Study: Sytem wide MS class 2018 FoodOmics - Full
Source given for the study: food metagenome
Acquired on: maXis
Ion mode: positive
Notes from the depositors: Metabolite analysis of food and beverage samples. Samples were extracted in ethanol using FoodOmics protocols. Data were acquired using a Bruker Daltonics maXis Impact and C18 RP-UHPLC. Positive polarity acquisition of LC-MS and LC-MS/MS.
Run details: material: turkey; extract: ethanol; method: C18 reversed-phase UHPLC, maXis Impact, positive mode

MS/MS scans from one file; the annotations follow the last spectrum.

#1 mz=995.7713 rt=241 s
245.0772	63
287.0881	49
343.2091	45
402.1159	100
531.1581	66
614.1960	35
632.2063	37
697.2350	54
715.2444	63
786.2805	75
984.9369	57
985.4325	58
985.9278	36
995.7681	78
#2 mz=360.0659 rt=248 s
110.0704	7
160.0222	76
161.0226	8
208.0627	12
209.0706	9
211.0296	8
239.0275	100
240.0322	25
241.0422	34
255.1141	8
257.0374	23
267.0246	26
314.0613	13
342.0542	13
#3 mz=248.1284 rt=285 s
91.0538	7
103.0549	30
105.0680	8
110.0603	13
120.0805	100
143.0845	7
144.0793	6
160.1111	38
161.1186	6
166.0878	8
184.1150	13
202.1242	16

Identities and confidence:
1 (995.7713): No annotation.
2 (360.0659): Likely formula C16H13N3O5S ([M+H]+, ion C16H14N3O5S+). Likely class: Carboxylic acids and derivatives.
Chance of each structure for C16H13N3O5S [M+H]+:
Indolokine A8, O=C(O)CNC(=O)C1=NC(C(=O)O)=C(c2c[nH]c3ccccc23)SC1 (0.49)
not listed (0.51)
Peaks:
110.0704: C5H8N3+
160.0222: C9H6NS+
208.0627: C13H8N2O+•
209.0706: C13H9N2O+
239.0275: C13H7N2OS+
241.0422: C13H9N2OS+
257.0374: C13H9N2O2S+
342.0542: C16H12N3O4S+ loss of H2O
3 (248.1284): Likely formula C14H17NO3 ([M+H]+, ion C14H18NO3+).
Chance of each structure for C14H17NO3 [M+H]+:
2-(3-methylbut-2-enoylamino)-3-phenylpropanoic acid, CC(C)=CC(=O)NC(Cc1ccccc1)C(=O)O (0.11)
not listed (0.89)
Peaks:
91.0538: C7H7+
103.0549: C8H7+
110.0603: C6H8NO+
120.0805: C8H10N+
143.0845: C11H11+
160.1111: C11H14N+ loss of C3H4O3
